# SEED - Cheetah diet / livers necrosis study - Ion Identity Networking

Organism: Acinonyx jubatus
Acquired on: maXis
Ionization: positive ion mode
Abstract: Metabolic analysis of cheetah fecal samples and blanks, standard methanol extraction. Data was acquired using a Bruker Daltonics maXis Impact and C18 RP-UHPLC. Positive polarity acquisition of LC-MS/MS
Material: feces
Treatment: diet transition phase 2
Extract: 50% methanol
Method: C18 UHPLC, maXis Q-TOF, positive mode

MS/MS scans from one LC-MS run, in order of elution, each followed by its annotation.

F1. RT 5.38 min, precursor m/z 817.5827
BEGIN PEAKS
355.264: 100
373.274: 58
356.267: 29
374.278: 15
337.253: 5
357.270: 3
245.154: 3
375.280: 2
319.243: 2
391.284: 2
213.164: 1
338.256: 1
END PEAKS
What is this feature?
Ion formula C48H81O10+; adduct and structure open. Likely class: Steroids and steroid derivatives. (p = 1.00).
Peak assignments: 337.253 C24H33O+; 355.264 C24H35O2+; 373.274 C24H37O3+

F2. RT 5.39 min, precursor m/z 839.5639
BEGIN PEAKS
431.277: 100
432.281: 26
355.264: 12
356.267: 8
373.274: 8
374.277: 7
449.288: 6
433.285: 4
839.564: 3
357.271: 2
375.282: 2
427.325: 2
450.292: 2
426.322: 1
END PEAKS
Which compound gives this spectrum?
Ion formula C48H80NaO10+; adduct and structure open. (p = 1.00).
Peak assignments: 355.264 C24H35O2+; 373.274 C24H37O3+; 431.277 C24H40NaO5+; 449.288 C24H42NaO6+; 839.564 precursor

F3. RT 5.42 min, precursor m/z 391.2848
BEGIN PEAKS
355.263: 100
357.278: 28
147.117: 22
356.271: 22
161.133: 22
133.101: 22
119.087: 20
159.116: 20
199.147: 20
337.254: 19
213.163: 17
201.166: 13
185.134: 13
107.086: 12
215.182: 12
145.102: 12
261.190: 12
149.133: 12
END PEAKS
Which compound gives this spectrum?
Ion formula C24H39O4+; adduct and structure open. (p = 0.99).
Peak assignments: 107.086 C8H11+; 133.101 C10H13+; 145.102 C11H13+; 147.117 C11H15+; 149.133 C11H17+; 159.116 C12H15+; 161.133 C12H17+; 337.254 C24H33O+ (loss of 3 H2O); 355.263 C24H35O2+ (loss of 2 H2O); 356.271 C24H36O2+•

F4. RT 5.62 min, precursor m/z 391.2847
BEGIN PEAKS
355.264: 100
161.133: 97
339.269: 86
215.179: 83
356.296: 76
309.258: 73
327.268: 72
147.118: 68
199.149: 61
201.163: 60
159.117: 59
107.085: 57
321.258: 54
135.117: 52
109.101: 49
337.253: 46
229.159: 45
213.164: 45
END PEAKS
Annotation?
Level 3: C24H38O4 | [M+H]+ | 12-Ketolithocholic acid or isomer | CC(CCC(=O)O)C1CCC2C3CCC4CC(O)CCC4(C)C3CC(=O)C12C.
Peak assignments: 107.085 C8H11+; 109.101 C8H13+; 135.117 C10H15+; 147.118 C11H15+; 159.117 C12H15+; 161.133 C12H17+; 199.149 C15H19+; 213.164 C16H21+; 215.179 C16H23+; 229.159 C16H21O+; 309.258 C23H33+ (loss of CH6O4); 327.268 C23H35O+ (loss of CH2O2 + H2O); 337.253 C24H33O+ (loss of 3 H2O); 355.264 C24H35O2+ (loss of 2 H2O)

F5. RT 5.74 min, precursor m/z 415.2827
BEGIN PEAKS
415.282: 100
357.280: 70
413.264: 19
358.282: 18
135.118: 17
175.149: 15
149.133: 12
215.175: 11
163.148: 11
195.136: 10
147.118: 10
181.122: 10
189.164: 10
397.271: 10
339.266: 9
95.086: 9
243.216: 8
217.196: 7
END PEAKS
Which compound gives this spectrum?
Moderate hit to ChenoDeoxyCholic acid, CC(CCC(=O)O)C1CCC2C3C(O)CC4CC(O)CCC4(C)C3CCC12C; C24H40O4 as [M+Na]+. The formula is firmer than the structure.
Peak assignments: 95.086 C7H11+; 149.133 C11H17+; 163.148 C12H19+; 175.149 C13H19+; 181.122 C11H17O2+; 189.164 C14H21+; 195.136 C10H20NaO2+; 217.196 C16H25+; 357.280 C24H37O2+ (loss of H3NaO2); 397.271 C24H38NaO3+ (loss of H2O); 415.282 precursor

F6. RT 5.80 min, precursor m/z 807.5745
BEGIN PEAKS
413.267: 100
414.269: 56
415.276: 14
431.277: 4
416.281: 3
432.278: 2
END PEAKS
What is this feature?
Ion formula C48H80NaO8+; adduct and structure open. (p = 0.96).
Candidates for C24H40O4 [2M+Na]+, with the chance of each: ChenoDeoxyCholic acid, CC(CCC(=O)O)C1CCC2C3C(O)CC4CC(O)CCC4(C)C3CCC12C (12%); Hyodeoxycholic acid, CC(CCC(=O)O)C1CCC2C3CC(O)C4CC(O)CCC4(C)C3CCC12C (9%); CC(CCC(=O)O)C1CCC2C3CCC4CC(O)CCC4(C)C3C(O)CC12C (7%); Isodeoxycholic acid, CC(CCC(=O)O)C1CCC2C3C(O)CC4CCCCC4(C)C3CC(O)C12C (3%); none of these (69%)
Peak assignments: 413.267 C24H38NaO4+

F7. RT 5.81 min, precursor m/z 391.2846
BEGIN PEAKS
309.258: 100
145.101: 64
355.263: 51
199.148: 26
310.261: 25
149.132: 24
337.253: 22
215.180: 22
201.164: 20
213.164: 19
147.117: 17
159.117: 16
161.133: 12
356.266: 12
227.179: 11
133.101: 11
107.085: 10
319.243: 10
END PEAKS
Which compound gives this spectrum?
C24H38O4, seen as [M+H]+. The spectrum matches 12-Ketolithocholic acid, CC(CCC(=O)O)C1CCC2C3CCC4CC(O)CCC4(C)C3CC(=O)C12C (MSI level 2).
Peak assignments: 107.085 C8H11+; 133.101 C10H13+; 145.101 C11H13+; 147.117 C11H15+; 149.132 C11H17+; 159.117 C12H15+; 161.133 C12H17+; 199.148 C15H19+; 201.164 C15H21+; 213.164 C16H21+; 215.180 C16H23+; 227.179 C17H23+; 309.258 C23H33+ (loss of CH6O4); 319.243 C24H31+ (loss of H8O4); 337.253 C24H33O+ (loss of 3 H2O); 355.263 C24H35O2+ (loss of 2 H2O)

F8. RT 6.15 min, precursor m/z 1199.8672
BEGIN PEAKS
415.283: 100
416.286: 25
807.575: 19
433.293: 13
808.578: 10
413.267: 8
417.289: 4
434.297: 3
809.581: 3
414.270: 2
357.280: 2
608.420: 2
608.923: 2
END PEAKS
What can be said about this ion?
Unassigned.

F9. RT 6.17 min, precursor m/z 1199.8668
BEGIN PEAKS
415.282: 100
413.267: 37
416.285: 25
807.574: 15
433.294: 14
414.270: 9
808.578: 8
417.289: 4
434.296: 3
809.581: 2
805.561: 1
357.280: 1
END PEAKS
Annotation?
No confident match or formula.

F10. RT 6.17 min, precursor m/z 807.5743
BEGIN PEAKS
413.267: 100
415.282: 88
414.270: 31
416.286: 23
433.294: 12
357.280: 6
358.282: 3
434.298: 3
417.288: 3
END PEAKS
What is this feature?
Ion formula C48H80NaO8+; adduct and structure open. (p = 0.96).
Peak assignments: 357.280 C24H37O2+; 413.267 C24H38NaO4+; 415.282 C24H40NaO4+; 433.294 C24H42NaO5+

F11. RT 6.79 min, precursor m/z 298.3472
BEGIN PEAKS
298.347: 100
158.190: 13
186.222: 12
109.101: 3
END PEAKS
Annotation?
Ion formula C20H44N+; adduct and structure open. (p = 1.00).
Peak assignments: 158.190 C10H24N+; 186.222 C12H28N+; 298.347 precursor

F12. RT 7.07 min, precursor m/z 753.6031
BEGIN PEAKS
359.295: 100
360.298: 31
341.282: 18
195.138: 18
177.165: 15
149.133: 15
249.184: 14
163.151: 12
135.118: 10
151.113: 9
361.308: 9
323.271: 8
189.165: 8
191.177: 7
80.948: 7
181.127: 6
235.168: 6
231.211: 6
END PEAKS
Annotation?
Unassigned.
